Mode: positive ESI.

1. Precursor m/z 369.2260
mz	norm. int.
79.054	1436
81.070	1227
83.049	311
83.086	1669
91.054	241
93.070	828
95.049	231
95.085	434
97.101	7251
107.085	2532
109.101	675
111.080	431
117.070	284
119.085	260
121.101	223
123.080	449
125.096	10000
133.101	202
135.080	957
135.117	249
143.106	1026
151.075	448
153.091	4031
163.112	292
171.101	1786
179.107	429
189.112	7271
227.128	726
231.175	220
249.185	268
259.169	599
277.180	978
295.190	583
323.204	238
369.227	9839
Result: Composition C20H33O6+; not identified further. (p = 1.00). Retention 247 s.
Peaks:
- 369.227: C20H33O6+ precursor
- 295.190: C17H27O4+ loss of C3H6O2
- 277.180: C17H25O3+ loss of C3H8O3
- 259.169: C17H23O2+
- 227.128: C12H19O4+
- 189.112: C9H17O4+
- 179.107: C11H15O2+
- 171.101: C9H15O3+
- 153.091: C9H13O2+
- 151.075: C9H11O2+
- 143.106: C8H15O2+
- 111.080: C7H11O+
- 109.101: C8H13+
- 107.085: C8H11+
- 97.101: C7H13+
- 95.085: C7H11+
- 93.070: C7H9+
- 83.086: C6H11+
- 81.070: C6H9+
- 79.054: C6H7+

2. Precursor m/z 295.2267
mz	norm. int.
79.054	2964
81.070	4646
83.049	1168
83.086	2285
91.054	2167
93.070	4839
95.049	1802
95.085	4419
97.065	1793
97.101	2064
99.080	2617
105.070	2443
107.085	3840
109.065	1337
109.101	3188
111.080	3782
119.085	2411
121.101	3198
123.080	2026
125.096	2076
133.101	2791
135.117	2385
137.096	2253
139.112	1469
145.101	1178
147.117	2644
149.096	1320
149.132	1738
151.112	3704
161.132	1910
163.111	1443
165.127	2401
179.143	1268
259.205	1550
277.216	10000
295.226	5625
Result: Composition C18H31O3+; not identified further. (p = 1.00). Retention 248 s.
Peaks:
- 295.226: C18H31O3+ precursor
- 277.216: C18H29O2+ loss of H2O
- 259.205: C18H27O+ loss of 2 H2O
- 179.143: C12H19O+
- 165.127: C11H17O+
- 163.111: C11H15O+
- 161.132: C12H17+
- 151.112: C10H15O+
- 149.132: C11H17+
- 149.096: C10H13O+
- 147.117: C11H15+
- 145.101: C11H13+
- 139.112: C9H15O+
- 137.096: C9H13O+
- 135.117: C10H15+
- 133.101: C10H13+
- 121.101: C9H13+
- 119.085: C9H11+
- 111.080: C7H11O+
- 109.101: C8H13+
- 109.065: C7H9O+
- 107.085: C8H11+
- 105.070: C8H9+
- 99.080: C6H11O+
- 97.101: C7H13+
- 97.065: C6H9O+
- 95.085: C7H11+
- 95.049: C6H7O+
- 93.070: C7H9+
- 91.054: C7H7+
- 83.086: C6H11+
- 83.049: C5H7O+
- 81.070: C6H9+
- 79.054: C6H7+

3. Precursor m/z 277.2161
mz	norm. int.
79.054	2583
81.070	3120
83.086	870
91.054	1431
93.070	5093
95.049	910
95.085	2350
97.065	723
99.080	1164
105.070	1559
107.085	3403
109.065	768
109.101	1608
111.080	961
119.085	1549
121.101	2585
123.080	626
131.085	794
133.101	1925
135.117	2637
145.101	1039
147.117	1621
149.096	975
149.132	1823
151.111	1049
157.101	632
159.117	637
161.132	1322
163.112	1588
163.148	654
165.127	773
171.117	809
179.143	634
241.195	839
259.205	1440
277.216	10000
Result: Composition C18H29O2+; not identified further. (p = 1.00). Retention 249 s.
Peaks:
- 277.216: C18H29O2+ precursor
- 259.205: C18H27O+ loss of H2O
- 241.195: C18H25+ loss of 2 H2O
- 179.143: C12H19O+ loss of C6H10O
- 165.127: C11H17O+
- 163.148: C12H19+
- 163.112: C11H15O+
- 161.132: C12H17+
- 159.117: C12H15+
- 151.111: C10H15O+
- 149.132: C11H17+
- 149.096: C10H13O+
- 147.117: C11H15+
- 145.101: C11H13+
- 135.117: C10H15+
- 133.101: C10H13+
- 131.085: C10H11+
- 121.101: C9H13+
- 119.085: C9H11+
- 111.080: C7H11O+
- 109.101: C8H13+
- 109.065: C7H9O+
- 107.085: C8H11+
- 105.070: C8H9+
- 99.080: C6H11O+
- 97.065: C6H9O+
- 95.085: C7H11+
- 95.049: C6H7O+
- 93.070: C7H9+
- 91.054: C7H7+
- 83.086: C6H11+
- 81.070: C6H9+
- 79.054: C6H7+

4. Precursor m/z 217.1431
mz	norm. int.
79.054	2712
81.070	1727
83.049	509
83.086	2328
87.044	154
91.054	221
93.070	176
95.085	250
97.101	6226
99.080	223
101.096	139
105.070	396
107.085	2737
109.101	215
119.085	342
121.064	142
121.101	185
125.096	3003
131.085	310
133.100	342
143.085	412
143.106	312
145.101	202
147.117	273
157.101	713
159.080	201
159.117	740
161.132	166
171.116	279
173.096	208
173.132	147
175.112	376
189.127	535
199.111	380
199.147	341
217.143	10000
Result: Composition C11H21O4+; not identified further. (p = 1.00). Retention 250 s.
Peaks:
- 217.143: C11H21O4+ precursor
- 143.106: C8H15O2+ loss of C3H6O2
- 133.100: C10H13+ loss of CH8O4
- 131.085: C10H11+ loss of CH10O4
- 119.085: C9H11+ loss of C2H10O4
- 107.085: C8H11+
- 105.070: C8H9+
- 97.101: C7H13+
- 95.085: C7H11+
- 83.086: C6H11+
- 83.049: C5H7O+
- 81.070: C6H9+
- 79.054: C6H7+

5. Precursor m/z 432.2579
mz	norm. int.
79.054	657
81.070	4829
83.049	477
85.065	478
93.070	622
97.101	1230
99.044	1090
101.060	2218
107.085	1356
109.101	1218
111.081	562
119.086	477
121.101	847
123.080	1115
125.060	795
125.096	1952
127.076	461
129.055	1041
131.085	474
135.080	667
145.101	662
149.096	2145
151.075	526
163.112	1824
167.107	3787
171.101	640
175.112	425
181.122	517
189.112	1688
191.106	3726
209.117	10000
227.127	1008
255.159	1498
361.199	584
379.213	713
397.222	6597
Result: Ion C21H38NO8+, likely [M+NH4]+ of C21H34O8; structure open. (p = 0.99). Retention 252 s.
Peaks:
- 397.222: C21H33O7+ loss of H2O + NH3
- 361.199: C21H29O5+ loss of H9NO3
- 255.159: C14H23O4+
- 227.127: C12H19O4+
- 209.117: C12H17O3+
- 191.106: C12H15O2+
- 189.112: C9H17O4+
- 181.122: C11H17O2+
- 175.112: C12H15O+
- 171.101: C9H15O3+
- 167.107: C10H15O2+
- 163.112: C11H15O+
- 151.075: C9H11O2+
- 149.096: C10H13O+
- 145.101: C11H13+
- 131.085: C10H11+
- 129.055: C6H9O3+
- 127.076: C7H11O2+
- 125.060: C7H9O2+
- 121.101: C9H13+
- 119.086: C9H11+
- 111.081: C7H11O+
- 109.101: C8H13+
- 107.085: C8H11+
- 101.060: C5H9O2+
- 99.044: C5H7O2+
- 97.101: C7H13+
- 93.070: C7H9+
- 85.065: C5H9O+
- 83.049: C5H7O+
- 81.070: C6H9+
- 79.054: C6H7+

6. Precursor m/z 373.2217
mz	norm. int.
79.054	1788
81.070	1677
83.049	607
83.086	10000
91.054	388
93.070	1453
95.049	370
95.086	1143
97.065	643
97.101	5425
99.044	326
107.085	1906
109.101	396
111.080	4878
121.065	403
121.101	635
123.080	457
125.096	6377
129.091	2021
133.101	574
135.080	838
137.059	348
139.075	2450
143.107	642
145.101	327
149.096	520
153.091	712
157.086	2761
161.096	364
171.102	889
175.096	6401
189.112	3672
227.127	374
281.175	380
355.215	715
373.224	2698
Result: Best ion formula, uncertain: C19H33O7+. (p = 0.88). Retention 253 s.
Peaks:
- 373.224: C19H33O7+ precursor
- 189.112: C9H17O4+
- 175.096: C8H15O4+
- 171.102: C9H15O3+
- 157.086: C8H13O3+
- 153.091: C9H13O2+
- 149.096: C10H13O+
- 143.107: C8H15O2+
- 139.075: C8H11O2+
- 133.101: C10H13+
- 129.091: C7H13O2+
- 121.101: C9H13+
- 121.065: C8H9O+
- 111.080: C7H11O+
- 107.085: C8H11+
- 97.101: C7H13+
- 97.065: C6H9O+
- 95.086: C7H11+
- 93.070: C7H9+
- 83.086: C6H11+
- 83.049: C5H7O+
- 81.070: C6H9+
- 79.054: C6H7+

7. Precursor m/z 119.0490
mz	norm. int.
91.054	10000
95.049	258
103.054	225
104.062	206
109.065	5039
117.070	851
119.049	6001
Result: Composition C8H7O+; not identified further. (p = 1.00). Retention 254 s.
Peaks:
- 119.049: C8H7O+ precursor
- 91.054: C7H7+ loss of CO

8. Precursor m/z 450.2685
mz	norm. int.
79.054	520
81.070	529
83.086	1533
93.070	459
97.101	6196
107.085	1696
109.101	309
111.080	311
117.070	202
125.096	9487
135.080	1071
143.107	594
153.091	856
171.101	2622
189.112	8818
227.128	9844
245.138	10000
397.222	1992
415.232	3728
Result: Best ion formula, uncertain: C21H40NO9+. Retention 255 s.
Peaks:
- 415.232: C21H35O8+ loss of H2O + NH3
- 397.222: C21H33O7+ loss of 2 H2O + NH3
- 245.138: C12H21O5+
- 227.128: C12H19O4+
- 189.112: C9H17O4+
- 171.101: C9H15O3+
- 153.091: C9H13O2+
- 143.107: C8H15O2+
- 107.085: C8H11+
- 97.101: C7H13+
- 93.070: C7H9+
- 83.086: C6H11+
- 81.070: C6H9+
- 79.054: C6H7+

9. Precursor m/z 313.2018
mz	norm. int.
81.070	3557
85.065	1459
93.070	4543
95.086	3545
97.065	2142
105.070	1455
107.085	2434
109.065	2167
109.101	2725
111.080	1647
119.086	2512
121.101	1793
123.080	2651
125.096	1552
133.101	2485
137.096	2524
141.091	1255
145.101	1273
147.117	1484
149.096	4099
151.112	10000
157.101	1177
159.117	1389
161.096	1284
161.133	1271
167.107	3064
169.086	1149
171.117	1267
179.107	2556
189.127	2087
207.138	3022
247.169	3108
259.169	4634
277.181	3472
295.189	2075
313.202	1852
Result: Composition C17H29O5+; not identified further. (p = 0.97). Retention 256 s.
Peaks:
- 313.202: C17H29O5+ precursor
- 295.189: C17H27O4+ loss of H2O
- 259.169: C17H23O2+ loss of 3 H2O
- 247.169: C16H23O2+ loss of CH6O3
- 207.138: C13H19O2+
- 179.107: C11H15O2+
- 171.117: C13H15+
- 169.086: C9H13O3+
- 167.107: C10H15O2+
- 161.133: C12H17+
- 161.096: C11H13O+
- 159.117: C12H15+
- 157.101: C12H13+
- 151.112: C10H15O+
- 149.096: C10H13O+
- 147.117: C11H15+
- 145.101: C11H13+
- 141.091: C8H13O2+
- 137.096: C9H13O+
- 133.101: C10H13+
- 121.101: C9H13+
- 119.086: C9H11+
- 111.080: C7H11O+
- 109.101: C8H13+
- 109.065: C7H9O+
- 107.085: C8H11+
- 105.070: C8H9+
- 97.065: C6H9O+
- 95.086: C7H11+
- 93.070: C7H9+
- 85.065: C5H9O+
- 81.070: C6H9+

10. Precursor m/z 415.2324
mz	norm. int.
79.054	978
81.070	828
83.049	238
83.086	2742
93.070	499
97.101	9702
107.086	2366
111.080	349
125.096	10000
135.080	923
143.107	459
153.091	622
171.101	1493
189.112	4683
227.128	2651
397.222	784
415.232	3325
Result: Composition C21H35O8+; not identified further. (p = 0.94). Retention 257 s.
Peaks:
- 415.232: C21H35O8+ precursor
- 397.222: C21H33O7+ loss of H2O
- 227.128: C12H19O4+
- 189.112: C9H17O4+
- 171.101: C9H15O3+
- 153.091: C9H13O2+
- 143.107: C8H15O2+
- 107.086: C8H11+
- 97.101: C7H13+
- 93.070: C7H9+
- 83.086: C6H11+
- 81.070: C6H9+
- 79.054: C6H7+

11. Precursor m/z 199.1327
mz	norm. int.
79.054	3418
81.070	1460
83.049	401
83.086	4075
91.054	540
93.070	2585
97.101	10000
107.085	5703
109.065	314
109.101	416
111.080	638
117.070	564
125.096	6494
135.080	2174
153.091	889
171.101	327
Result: Composition C11H19O3+; not identified further. (p = 1.00). Retention 257 s.
Peaks:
- 153.091: C9H13O2+ loss of C2H6O
- 117.070: C9H9+ loss of C2H10O3
- 111.080: C7H11O+ loss of C4H8O2
- 109.101: C8H13+ loss of C3H6O3
- 107.085: C8H11+ loss of C3H8O3
- 97.101: C7H13+
- 93.070: C7H9+
- 91.054: C7H7+
- 83.086: C6H11+
- 83.049: C5H7O+
- 81.070: C6H9+
- 79.054: C6H7+
Possible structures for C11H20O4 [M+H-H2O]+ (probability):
- azelaic acid monoethyl ester, CCOC(=O)CCCCCCCC(=O)O: 0.30
- other: 0.70

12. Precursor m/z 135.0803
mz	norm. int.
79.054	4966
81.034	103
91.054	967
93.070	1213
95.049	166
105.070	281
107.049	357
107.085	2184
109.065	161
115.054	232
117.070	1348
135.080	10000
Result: Composition C9H11O+; not identified further. (p = 1.00). Retention 259 s.
Peaks:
- 117.070: C9H9+ loss of H2O
- 107.085: C8H11+ loss of CO
- 107.049: C7H7O+ loss of C2H4
- 105.070: C8H9+ loss of CH2O
- 93.070: C7H9+ loss of C2H2O
- 91.054: C7H7+ loss of C2H4O
- 79.054: C6H7+ loss of C3H4O

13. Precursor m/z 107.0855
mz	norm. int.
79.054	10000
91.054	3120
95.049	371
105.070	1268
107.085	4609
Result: Composition C8H11+; not identified further. (p = 1.00). Retention 259 s.
Peaks:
- 107.085: C8H11+ precursor
- 91.054: C7H7+ loss of CH4
- 79.054: C6H7+ loss of C2H4

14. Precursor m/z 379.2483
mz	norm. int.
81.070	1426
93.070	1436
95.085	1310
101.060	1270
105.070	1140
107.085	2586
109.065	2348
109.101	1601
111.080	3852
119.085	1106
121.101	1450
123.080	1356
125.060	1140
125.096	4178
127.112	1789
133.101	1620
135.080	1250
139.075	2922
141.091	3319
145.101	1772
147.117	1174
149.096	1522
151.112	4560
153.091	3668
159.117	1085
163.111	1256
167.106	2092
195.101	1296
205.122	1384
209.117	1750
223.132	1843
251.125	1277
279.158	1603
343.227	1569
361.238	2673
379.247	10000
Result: Best ion formula, uncertain: C22H35O5+. (p = 0.85). Retention 260 s.
Peaks:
- 379.247: C22H35O5+ precursor
- 361.238: C22H33O4+ loss of H2O
- 343.227: C22H31O3+ loss of 2 H2O
- 279.158: C16H23O4+
- 223.132: C13H19O3+
- 209.117: C12H17O3+
- 205.122: C13H17O2+
- 195.101: C11H15O3+
- 167.106: C10H15O2+
- 163.111: C11H15O+
- 159.117: C12H15+
- 153.091: C9H13O2+
- 151.112: C10H15O+
- 149.096: C10H13O+
- 147.117: C11H15+
- 145.101: C11H13+
- 141.091: C8H13O2+
- 139.075: C8H11O2+
- 133.101: C10H13+
- 127.112: C8H15O+
- 125.060: C7H9O2+
- 121.101: C9H13+
- 119.085: C9H11+
- 111.080: C7H11O+
- 109.101: C8H13+
- 109.065: C7H9O+
- 107.085: C8H11+
- 105.070: C8H9+
- 101.060: C5H9O2+
- 95.085: C7H11+
- 93.070: C7H9+
- 81.070: C6H9+

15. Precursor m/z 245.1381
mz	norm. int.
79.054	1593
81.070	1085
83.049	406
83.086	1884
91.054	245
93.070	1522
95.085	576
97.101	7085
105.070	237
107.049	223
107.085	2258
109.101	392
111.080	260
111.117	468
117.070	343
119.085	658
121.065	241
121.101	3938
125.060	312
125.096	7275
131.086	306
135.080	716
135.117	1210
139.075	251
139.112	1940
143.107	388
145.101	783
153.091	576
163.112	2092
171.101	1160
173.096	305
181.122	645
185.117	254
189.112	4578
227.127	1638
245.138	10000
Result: Composition C12H21O5+; not identified further. Another ion of the same compound would help confirm this. (p = 0.98). Retention 262 s.
Peaks:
- 245.138: C12H21O5+ precursor
- 227.127: C12H19O4+ loss of H2O
- 189.112: C9H17O4+ loss of C3H4O
- 181.122: C11H17O2+ loss of CH2O2 + H2O
- 173.096: C12H13O+ loss of H8O4
- 171.101: C9H15O3+ loss of C3H6O2
- 163.112: C11H15O+ loss of CH6O4
- 153.091: C9H13O2+ loss of C3H8O3
- 145.101: C11H13+
- 143.107: C8H15O2+
- 139.112: C9H15O+
- 135.117: C10H15+
- 131.086: C10H11+
- 125.060: C7H9O2+
- 121.101: C9H13+
- 119.085: C9H11+
- 117.070: C9H9+
- 111.117: C8H15+
- 109.101: C8H13+
- 107.085: C8H11+
- 97.101: C7H13+
- 95.085: C7H11+
- 93.070: C7H9+
- 83.086: C6H11+
- 83.049: C5H7O+
- 81.070: C6H9+
- 79.054: C6H7+

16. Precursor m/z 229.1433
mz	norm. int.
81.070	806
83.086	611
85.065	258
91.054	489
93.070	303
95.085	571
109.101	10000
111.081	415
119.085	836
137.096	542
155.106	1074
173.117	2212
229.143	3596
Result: Ion C12H21O4+, likely [M+H]+ of C12H20O4; structure open. (p = 0.92). Retention 263 s.
Peaks:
- 229.143: C12H21O4+ precursor
- 173.117: C9H17O3+ loss of C3H4O
- 155.106: C9H15O2+ loss of C3H6O2
- 137.096: C9H13O+ loss of C3H8O3
- 119.085: C9H11+
- 111.081: C7H11O+
- 109.101: C8H13+
- 95.085: C7H11+
- 91.054: C7H7+
- 83.086: C6H11+
- 81.070: C6H9+

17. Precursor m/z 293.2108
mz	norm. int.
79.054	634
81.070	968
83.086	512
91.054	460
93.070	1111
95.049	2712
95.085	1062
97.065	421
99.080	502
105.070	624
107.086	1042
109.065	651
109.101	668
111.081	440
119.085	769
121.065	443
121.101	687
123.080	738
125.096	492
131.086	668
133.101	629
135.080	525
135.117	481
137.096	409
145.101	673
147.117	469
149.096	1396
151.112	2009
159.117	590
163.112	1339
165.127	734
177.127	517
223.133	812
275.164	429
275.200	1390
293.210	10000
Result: Composition C18H29O3+; not identified further. (p = 1.00). Retention 266 s.
Peaks:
- 293.210: C18H29O3+ precursor
- 275.200: C18H27O2+ loss of H2O
- 223.133: C13H19O3+ loss of C5H10
- 177.127: C12H17O+
- 165.127: C11H17O+
- 163.112: C11H15O+
- 159.117: C12H15+
- 151.112: C10H15O+
- 149.096: C10H13O+
- 147.117: C11H15+
- 145.101: C11H13+
- 137.096: C9H13O+
- 135.117: C10H15+
- 133.101: C10H13+
- 131.086: C10H11+
- 121.101: C9H13+
- 121.065: C8H9O+
- 119.085: C9H11+
- 111.081: C7H11O+
- 109.101: C8H13+
- 109.065: C7H9O+
- 107.086: C8H11+
- 105.070: C8H9+
- 99.080: C6H11O+
- 97.065: C6H9O+
- 95.085: C7H11+
- 95.049: C6H7O+
- 93.070: C7H9+
- 91.054: C7H7+
- 83.086: C6H11+
- 81.070: C6H9+
- 79.054: C6H7+

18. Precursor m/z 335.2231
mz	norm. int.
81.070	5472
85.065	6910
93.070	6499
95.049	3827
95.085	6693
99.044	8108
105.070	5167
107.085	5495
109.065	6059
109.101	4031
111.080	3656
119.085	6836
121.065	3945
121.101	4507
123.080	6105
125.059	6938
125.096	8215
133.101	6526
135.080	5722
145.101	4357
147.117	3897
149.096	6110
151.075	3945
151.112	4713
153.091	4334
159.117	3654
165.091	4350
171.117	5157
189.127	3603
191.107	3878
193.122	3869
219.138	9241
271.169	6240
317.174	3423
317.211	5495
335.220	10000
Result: Composition C20H31O4+; not identified further. (p = 1.00). Retention 267 s.
Peaks:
- 335.220: C20H31O4+ precursor
- 317.211: C20H29O3+ loss of H2O
- 271.169: C18H23O2+ loss of C2H8O2
- 219.138: C14H19O2+
- 193.122: C12H17O2+
- 191.107: C12H15O2+
- 189.127: C13H17O+
- 171.117: C13H15+
- 165.091: C10H13O2+
- 159.117: C12H15+
- 153.091: C9H13O2+
- 151.112: C10H15O+
- 151.075: C9H11O2+
- 149.096: C10H13O+
- 147.117: C11H15+
- 145.101: C11H13+
- 133.101: C10H13+
- 125.059: C7H9O2+
- 121.101: C9H13+
- 121.065: C8H9O+
- 119.085: C9H11+
- 111.080: C7H11O+
- 109.101: C8H13+
- 109.065: C7H9O+
- 107.085: C8H11+
- 105.070: C8H9+
- 99.044: C5H7O2+
- 95.085: C7H11+
- 95.049: C6H7O+
- 93.070: C7H9+
- 85.065: C5H9O+
- 81.070: C6H9+

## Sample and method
Study organism: Homo sapiens
Acquired on: Q Exactive
Extract: ethanol
Setting: house
Material: surface swab
Study: Homechem LCMS data
Tags: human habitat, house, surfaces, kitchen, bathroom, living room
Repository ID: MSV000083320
